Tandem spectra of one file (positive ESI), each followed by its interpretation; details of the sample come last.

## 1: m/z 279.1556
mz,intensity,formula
84.0815,999,C5H10N+
128.0709,794,C6H10NO2+
225.1235,499,C11H17N2O3+ (3 H2O lost)
130.0865,441,C6H12NO2+
279.1553,362,precursor
81.0342,232,C5H5O+
243.1343,157,C11H19N2O4+ (2 H2O lost)
164.1072,143,C10H14NO+
96.0450,114,C5H6NO+
98.0606,110,C5H8NO+
147.1128,109,C6H15N2O2+
82.0658,88,C5H8N+
86.0971,81,C5H12N+
158.0635,80,
261.1443,80,C11H21N2O5+ (H2O lost)
180.1019,78,C10H14NO2+ (CH9NO4 lost)
208.0975,66,C11H14NO3+ (H9NO3 lost)
182.1177,51,C10H16NO2+ (CH7NO4 lost)
116.0710,40,C5H10NO2+
226.1073,40,
122.0715,38,
244.1180,32,
152.0688,31,
Identity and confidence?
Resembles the [M+H]+ spectrum of fructosyl-lysine (NC(CCCCNCC(=O)C(O)C(O)C(O)CO)C(=O)O, m/z 309.1656); the precursor differs by -CH2O. 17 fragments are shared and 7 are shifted. So [M+H]+ of C11H22N2O6. The scaffold is a hypothesis. Retention 0.3 min.

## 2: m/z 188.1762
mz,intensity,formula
100.0762,999,C5H10NO+ (C4H12N2 lost)
188.1759,980,precursor
171.1493,879,C9H19N2O+ (NH3 lost)
114.0917,294,C6H12NO+ (C3H10N2 lost)
84.0814,189,C5H10N+
117.1026,161,C5H13N2O+ (C4H9N lost)
170.0635,97,
129.1025,96,C6H13N2O+ (C3H9N lost)
112.1125,88,C7H14N+ (C2H8N2O lost)
130.0866,69,
86.0971,69,C5H12N+
84.0451,62,C4H6NO+
131.1181,61,C6H15N2O+ (C3H7N lost)
175.1194,44,
147.1129,37,
128.0707,33,
Annotation?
Likely formula C9H21N3O ([M+H]+, ion C9H22N3O+). Retention 0.3 min.
Possible structures for C9H21N3O [M+H]+ (probability): N1-Acetylspermidine, CC(=O)NCCCNCCCCN: 0.11 | something else: 0.89

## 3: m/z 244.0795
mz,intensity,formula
244.0796,999,precursor
226.0689,155,C8H13NNaO5+ (H2O lost)
84.0814,119,C5H10N+
100.0762,101,C5H10NO+
114.0918,99,C6H12NO+
112.0510,49,
129.1026,42,
147.1130,36,
116.0710,28,C5H10NO2+
203.0527,24,C6H12NaO6+ (C2H3N lost)
128.1073,21,
86.0962,21,C5H12N+
227.1025,20,
130.0865,19,C6H12NO2+
209.0922,17,
152.0708,17,C8H10NO2+ (H5NaO4 lost)
226.1552,15,
226.1198,14,
216.0829,13,
124.0374,12,C4H7NNaO2+
198.1239,12,
143.0317,11,C4H8NaO4+
101.1078,11,
110.0717,11,
198.0881,10,
196.0597,9,
209.1283,9,
227.1758,8,
84.0451,8,C4H6NO+
227.1384,8,
234.0931,7,
148.0373,7,
208.0593,7,
175.1192,7,
166.0490,7,
167.0815,6,
Identity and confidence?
Likely formula C8H15NO6 ([M+Na]+, ion C8H15NNaO6+). Retention 0.4 min.
Possible structures for C8H15NO6 [M+Na]+ (probability): N-Acetyl-D-Mannosamine, CC(=O)NC(C=O)C(O)C(O)C(O)CO: 0.18 | N-acetylglucosamine, CC(=O)NC1C(O)OC(CO)C(O)C1O: 0.10 | something else: 0.72

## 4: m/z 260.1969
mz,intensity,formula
147.1130,999,C6H15N2O2+
129.1025,796,C6H13N2O+
84.0814,759,C5H10N+
130.0865,745,C6H12NO2+
260.1967,721,precursor
86.0971,713,C5H12N+
144.1021,267,C7H14NO2+
100.0762,187,C5H10NO+
171.1493,120,C9H19N2O+ (C3H7NO2 lost)
147.0766,115,C5H11N2O3+
242.1865,102,C12H24N3O2+ (H2O lost)
143.1181,91,C7H15N2O+
130.0501,74,C5H8NO3+
243.1708,68,C12H23N2O3+ (NH3 lost)
84.0451,54,C4H6NO+
171.1128,41,C8H15N2O2+ (C4H11NO lost)
242.1009,40,
101.1079,39,
196.0599,34,
116.0709,34,
225.1600,32,
Annotation?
Likely formula C12H25N3O3 ([M+H]+, ion C12H26N3O3+). Likely class: Carboxylic acids and derivatives. Retention 0.4 min.
Possible structures for C12H25N3O3 [M+H]+ (probability): leucyllysine, CC(C)CC(N)C(=O)NC(CCCCN)C(=O)O: 0.13 | isoleucyl-lysine, CCC(C)C(N)C(=O)NC(CCCCN)C(=O)O: 0.04 | something else: 0.83

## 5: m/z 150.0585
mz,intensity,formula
104.0533,999,C4H10NS+ (CH2O2 lost)
133.0320,764,C5H9O2S+ (NH3 lost)
102.0555,289,C4H8NO2+ (CH4S lost)
150.0584,129,precursor
87.0269,108,C4H7S+ (CH5NO2 lost)
84.0450,37,
Annotation?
Composition C5H12NO2S+; not identified further. Likely class: Carboxylic acids and derivatives. Retention 0.4 min.

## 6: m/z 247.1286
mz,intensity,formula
86.0971,999,C5H12N+
148.0607,500,C5H10NO4+ (C5H9NO lost)
247.1294,340,precursor
130.0501,258,C5H8NO3+
230.1021,253,C10H16NO5+ (NH3 lost)
84.0815,213,C5H10N+
84.0451,154,C4H6NO+
100.0763,143,C5H10NO+
229.1180,117,C10H17N2O4+ (H2O lost)
140.0707,103,C7H10NO2+
88.0400,96,C3H6NO2+
183.1125,89,C9H15N2O2+ (CH2O2 + H2O lost)
130.0866,85,C6H12NO2+
114.0919,84,C6H12NO+
102.0554,84,C4H8NO2+
229.0678,68,
129.1027,68,C6H13N2O+
115.0508,65,C4H7N2O2+
85.0292,61,C4H5O2+
90.0556,61,C3H8NO2+
97.0292,59,C5H5O2+
111.0446,58,C6H7O2+
211.1079,56,C10H15N2O3+ (2 H2O lost)
116.0711,54,C5H10NO2+
147.1133,54,C6H15N2O2+
215.0892,49,
118.0866,49,C5H12NO2+
128.0710,48,C6H10NO2+
188.0921,43,C8H14NO4+ (C2H5NO lost)
124.0872,42,
148.1163,41,
184.0974,37,
130.1059,37,
131.0898,37,
85.0848,35,
98.0606,34,
Which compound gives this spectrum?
Likely formula C10H18N2O5 ([M+H]+, ion C10H19N2O5+). Likely class: Carboxylic acids and derivatives. Retention 0.4 min.

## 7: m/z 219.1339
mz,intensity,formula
86.0971,999,C5H12N+
202.1077,552,C9H16NO4+ (NH3 lost)
219.1338,340,precursor
100.0762,255,C5H10NO+
120.0659,234,C4H10NO3+ (C5H9NO lost)
173.1288,199,C8H17N2O2+ (CH2O2 lost)
118.0867,195,C5H12NO2+
102.0555,142,C4H8NO2+
201.1239,141,C9H17N2O3+ (H2O lost)
84.0451,129,C4H6NO+
84.0815,129,C5H10N+
148.0603,125,C5H10NO4+ (C4H9N lost)
184.0969,115,C9H14NO3+ (H2O + NH3 lost)
156.1019,102,C8H14NO2+ (CH5NO2 lost)
130.0502,97,C5H8NO3+ (C4H11NO lost)
130.0864,94,C6H12NO2+ (C3H7NO2 lost)
90.0557,93,C3H8NO2+
97.0292,74,C5H5O2+
205.0121,67,
156.0655,59,C7H10NO3+ (C2H9NO lost)
112.0761,58,C6H10NO+
114.0919,56,C6H12NO+
172.9526,52,
201.0884,51,
187.0032,46,
98.9759,45,
128.9860,42,
99.0448,40,
95.0500,33,
127.0395,33,
199.0374,30,
Best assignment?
Likely formula C9H18N2O4 ([M+H]+, ion C9H19N2O4+). Likely class: Carboxylic acids and derivatives. Retention 0.4 min.

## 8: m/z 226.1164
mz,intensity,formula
226.1167,999,precursor
208.1063,400,C8H15N3NaO2+ (H2O lost)
153.0637,320,C5H10N2NaO2+ (C3H7NO lost)
138.0528,302,C5H9NNaO2+ (C3H8N2O lost)
181.0953,238,C7H14N2NaO2+ (CH3NO lost)
181.0587,182,C6H10N2NaO3+ (C2H7N lost)
156.0634,151,C5H11NNaO3+ (C3H6N2 lost)
93.0431,149,C3H6N2Na+
209.1269,108,
180.1130,83,
167.0797,67,C6H12N2NaO2+ (C2H5NO lost)
209.0930,65,
84.0813,55,C5H10N+
208.0599,53,
148.0369,39,
110.0711,33,C5H8N3+
178.0486,30,
120.0808,28,C8H10N+
167.1177,28,
139.0362,27,C5H8NaO3+ (C3H9N3 lost)
125.0714,25,C6H9N2O+
112.0377,24,C3H7NNaO2+
129.1031,23,C6H13N2O+ (C2H4NNaO2 lost)
156.0757,23,C4H11N3NaO2+ (C4H6O lost)
180.0648,23,
124.0871,22,C6H10N3+
90.9772,21,
162.1019,20,
139.1232,20,C8H15N2+ (H2NNaO3 lost)
88.0874,20,C3H10N3+
164.0327,20,
130.0504,19,C5H8NO3+ (C3H9N2Na lost)
153.9908,18,
107.0493,17,C7H7O+
92.0478,17,C4H7NNa+
89.0423,15,
What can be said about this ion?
Likely formula C8H17N3O3 ([M+Na]+, ion C8H17N3NaO3+). Retention 0.6 min.

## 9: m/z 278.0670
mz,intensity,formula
148.0040,999,
260.0564,149,C8H15NNaO5S+ (H2O lost)
163.0615,96,
133.0320,64,C5H9O2S+
153.0520,50,C6H10NaO3+
278.0670,37,precursor
125.0577,35,
104.0533,35,
150.0584,34,
260.0995,33,
213.9226,31,
Identity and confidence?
Likely formula C8H17NO6S ([M+Na]+, ion C8H17NNaO6S+). Likely class: Fatty Acyls. Retention 0.6 min.
Possible structures for C8H17NO6S [M+Na]+ (probability): CC(C)(CO)C(O)C(=O)NCCS(=O)(=O)O: 0.31 | something else: 0.69

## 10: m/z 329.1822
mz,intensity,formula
100.0762,999,C5H10NO+
87.0559,859,C3H7N2O+
176.0661,569,C5H10N3O4+
196.0608,563,C9H10NO4+
195.0765,488,C9H11N2O3+
329.1829,484,precursor
230.1134,425,C9H16N3O4+ (C5H9NO lost)
213.0872,423,C9H13N2O4+
116.0711,363,C5H10NO2+
168.0395,276,
186.1237,255,C8H16N3O2+
197.0919,255,C9H13N2O3+
212.1034,230,C9H14N3O3+
171.0764,216,C7H11N2O3+
214.1192,157,C9H16N3O3+
84.0815,155,C5H10N+
151.0508,141,C7H7N2O2+
184.0343,115,
196.1084,114,C9H14N3O2+
99.0923,105,C5H11N2+
137.0346,93,C6H5N2O2+
133.0613,86,C4H9N2O3+
151.0865,84,C8H11N2O+
312.1569,83,C14H22N3O5+ (NH3 lost)
169.0977,82,C8H13N2O2+
232.1287,82,
185.0431,77,
130.0867,70,C6H12NO2+
311.0751,69,
309.9276,61,
187.1085,60,C8H15N2O3+
86.0969,57,C5H12N+
110.0720,56,C5H8N3+
152.0717,55,C8H10NO2+
238.9747,49,
129.1024,48,C6H13N2O+
What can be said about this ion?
Likely formula C14H24N4O5 ([M+H]+, ion C14H25N4O5+). Retention 0.7 min.
Possible structures for C14H24N4O5 [M+H]+ (probability): Val-Asn-Pro, CC(C)C(N)C(=O)NC(CC(N)=O)C(=O)N1CCCC1C(=O)O: 0.15 | NCCCCC(=O)NC(CC(N)=O)C(=O)N1CCCC1C(=O)O (in silico): 0.08 | something else: 0.77

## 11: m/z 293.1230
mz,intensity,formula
293.1223,999,precursor
275.1113,178,C11H16N4NaO3+ (H2O lost)
247.1165,155,C10H16N4NaO2+ (CH2O2 lost)
135.0532,126,C5H8N2NaO+
169.0585,84,C5H10N2NaO3+
152.0795,43,C5H11N3NaO+
84.0817,41,C5H10N+
232.1063,28,C10H15N3NaO2+ (CH3NO2 lost)
159.0278,25,C5H4N4NaO+
147.0532,22,C6H8N2NaO+
110.0719,21,C5H8N3+
137.0691,18,C5H10N2NaO+
84.0452,17,C4H6NO+
151.0485,16,C5H8N2NaO2+
86.0972,15,C5H12N+
258.0871,13,
250.1179,12,
145.0763,12,C9H9N2+
231.1227,11,C10H16N4NaO+ (CH2O3 lost)
276.0944,10,
136.0378,10,C5H7NNaO2+
161.0322,9,C6H6N2NaO2+
85.0295,9,C4H5O2+
265.1275,9,C10H18N4NaO3+ (CO lost)
270.8591,9,
245.0896,8,
What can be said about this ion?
Likely formula C11H18N4O4 ([M+Na]+, ion C11H18N4NaO4+). Likely class: Carboxylic acids and derivatives. Retention 0.7 min.

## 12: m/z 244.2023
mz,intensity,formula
244.2020,999,precursor
100.0762,741,C5H10NO+
114.0917,504,C6H12NO+
86.0971,100,C5H12N+
128.1073,90,C7H14NO+
84.0814,68,C5H10N+
227.1761,53,C12H23N2O2+ (NH3 lost)
147.1133,41,C6H15N2O2+ (C6H11N lost)
129.1028,41,C6H13N2O+
196.0602,37,
226.0689,31,
116.0711,23,
175.1189,23,
Identity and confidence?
Composition C12H26N3O2+; not identified further. Likely class: Carboxylic acids and derivatives. Retention 0.7 min.

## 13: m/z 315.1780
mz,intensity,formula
272.1718,999,C11H22N5O3+ (HNCO lost)
315.1782,897,precursor
298.1509,466,C12H20N5O4+ (NH3 lost)
116.0710,321,C5H10NO2+
175.1189,283,C6H15N4O2+
218.1249,271,C7H16N5O3+ (C5H7NO lost)
239.1027,226,
200.1145,198,C7H14N5O2+
255.1464,168,C11H19N4O3+ (CH4N2O lost)
183.0875,146,C7H11N4O2+
115.0871,141,C5H11N2O+
213.1229,129,
279.1899,107,
89.0428,105,
112.0872,101,C5H10N3+
84.0814,100,C5H10N+
238.1188,96,C11H16N3O3+ (CH7N3O lost)
201.0986,86,C7H13N4O3+
157.1085,83,C6H13N4O+
254.1621,79,C11H20N5O2+ (CH3NO2 lost)
158.0928,71,C6H12N3O2+
140.0821,60,C6H10N3O+
195.1131,57,C10H15N2O2+
141.0660,55,C6H9N2O2+
130.0865,38,
129.1025,35,
113.0715,34,
297.1970,30,
Annotation?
Likely formula C12H22N6O4 ([M+H]+, ion C12H23N6O4+). Likely class: Polypeptides. Retention 0.7 min.

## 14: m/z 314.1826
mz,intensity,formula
314.1824,999,precursor
116.0711,533,C5H10NO2+
199.1196,210,C8H15N4O2+
255.1348,199,C12H19N2O4+ (CH5N3 lost)
217.1302,168,C8H17N4O3+ (C5H7NO lost)
133.0324,121,
139.0867,118,C7H11N2O+
142.0978,98,C6H12N3O+
157.0974,87,C7H13N2O2+
100.0763,85,C5H10NO+
115.0873,81,C5H11N2O+
182.0932,70,C8H12N3O2+
110.0717,46,C5H8N3+
112.0759,42,C6H10NO+
158.0816,41,C7H12NO3+
112.0875,32,C5H10N3+
173.0925,32,C7H13N2O3+
95.0608,30,C5H7N2+
84.0815,28,C5H10N+
309.9362,24,
219.7532,21,
114.0550,21,
86.0970,19,
82.0658,18,
205.7730,17,
Best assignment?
Likely formula C13H23N5O4 ([M+H]+, ion C13H24N5O4+). Likely class: Carboxylic acids and derivatives. Retention 0.9 min.
Possible structures for C13H23N5O4 [M+H]+ (probability): NC(N)=NCCCCC(=O)NCC(=O)N1CCCC1C(=O)O (in silico): 0.20 | something else: 0.80

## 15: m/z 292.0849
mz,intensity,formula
150.0585,999,C5H12NO2S+
246.0797,998,C10H16NO4S+ (CH2O2 lost)
104.0535,906,C4H10NS+
133.0322,786,C5H9O2S+
97.0290,658,C5H5O2+
200.0741,562,C9H14NO2S+ (C2H4O4 lost)
292.0849,529,precursor
130.0502,460,C5H8NO3+
218.0848,381,C9H16NO3S+ (C2H2O3 lost)
81.0341,344,C5H5O+
178.0535,332,C6H12NO3S+
182.0642,326,C9H12NOS+
244.0809,257,
160.0430,239,C6H10NO2S+
226.0715,183,C10H12NO5+ (CH6OS lost)
152.0706,170,C8H10NO2+
88.0400,167,C3H6NO2+
84.0452,144,C4H6NO+
170.0818,140,C8H12NO3+
134.0604,123,C8H8NO+
154.0499,122,C7H8NO3+
264.0905,105,C10H18NO5S+ (CO lost)
228.0689,102,C10H14NO3S+ (CH2O2 + H2O lost)
160.0602,90,C6H10NO4+
75.0271,80,C3H7S+
180.0665,72,C9H10NO3+
136.0394,72,C7H6NO2+
108.0442,71,C6H6NO+
114.0556,71,C5H8NO2+
198.0775,70,C9H12NO4+ (C2H6O2S lost)
133.0691,67,C6H13OS+
84.0815,62,C5H10N+
162.0581,61,C6H12NO2S+
142.0506,58,C6H8NO3+
102.0561,56,C4H8NO2+
156.0773,53,
What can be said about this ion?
Likely formula C11H17NO6S ([M+H]+, ion C11H18NO6S+). Likely class: Carboxylic acids and derivatives. Retention 2.4 min.
Possible structures for C11H17NO6S [M+H]+ (probability): CSCCC(NC(=O)C(=O)CCCC(=O)O)C(=O)O (in silico): 0.10 | CSCCC(NC(=O)CCCC(=O)C(=O)O)C(=O)O (in silico): 0.08 | something else: 0.82

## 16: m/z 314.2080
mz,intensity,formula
314.2075,999,precursor
110.0718,359,C5H8N3+
268.2021,294,C14H26N3O2+ (CH2O2 lost)
156.0770,145,C6H10N3O2+
95.0611,70,C5H7N2+
112.0870,38,C5H10N3+
83.0609,21,C4H7N2+
269.1859,19,
270.2174,19,C14H28N3O2+ (CO2 lost)
253.1908,18,
116.0709,16,
86.0971,14,
240.1840,14,
309.8747,13,
215.1392,12,
309.9051,11,
81.0704,11,
Annotation?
Level 3: related to the [M+H]+ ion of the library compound, CCCCCCCC(C)NC(Cc1cnc[nH]1)C(=O)O, with +O2 (+31.9898 Da). 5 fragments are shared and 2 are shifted. Likely C15H27N3O4, observed as [M+H]+. Probably two more oxygens; the site is not known. Treat the relationship as a lead only. Retention 2.5 min.

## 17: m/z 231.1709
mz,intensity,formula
86.0971,999,C5H12N+
132.1022,953,C6H14NO2+ (C5H9NO lost)
231.1706,917,precursor
214.1442,441,C11H20NO3+ (NH3 lost)
168.1021,288,C9H14NO2+ (C2H9NO lost)
185.1650,249,C10H21N2O+ (CH2O2 lost)
100.0762,181,C5H10NO+
168.1379,161,C10H18NO+ (CH5NO2 lost)
213.0947,133,
114.0553,91,C5H8NO2+
214.1072,82,
185.1014,53,
86.0606,52,C4H8NO+
116.0710,50,C5H10NO2+
111.0444,46,C6H7O2+
87.1008,39,
196.0969,37,
117.0742,36,
84.9605,34,
118.0758,34,
What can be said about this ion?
Likely formula C11H22N2O3 ([M+H]+, ion C11H23N2O3+). Likely class: Carboxylic acids and derivatives. Retention 2.6 min.
Possible structures for C11H22N2O3 [M+H]+ (probability): 2-(5-aminopentanoylamino)-4-methylpentanoic acid, CC(C)CC(NC(=O)CCCCN)C(=O)O: 0.27 | 2-(5-aminopentanoylamino)-3-methylpentanoic acid, CCC(C)C(NC(=O)CCCCN)C(=O)O (in silico): 0.05 | something else: 0.68

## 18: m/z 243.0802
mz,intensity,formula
243.0799,999,precursor
149.0711,629,C8H9N2O+ (C2H6O2S lost)
98.0606,616,C5H8NO+
126.0553,382,C6H8NO2+
197.1288,321,
86.0971,96,C5H12N+
197.0749,93,C9H13N2OS+ (CH2O2 lost)
133.0318,51,C5H9O2S+
225.0696,49,C10H13N2O2S+ (H2O lost)
111.0555,49,C5H7N2O+
84.0451,46,C4H6NO+
132.1019,42,
195.0766,34,C9H11N2O3+ (CH4S lost)
225.1237,27,
84.0812,24,
215.1387,21,
Annotation?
Likely formula C10H14N2O3S ([M+H]+, ion C10H15N2O3S+). Likely class: Carboxylic acids and derivatives. Retention 2.8 min.

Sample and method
Source: Mus musculus
Instrument: Q Exactive
Sample: treatment: iron-deficient diet; method: C18 reverse phase, positive ESI, Q Exactive; extract: methanol-water (4:1); time: day 75; health: healthy; material: feces
Study: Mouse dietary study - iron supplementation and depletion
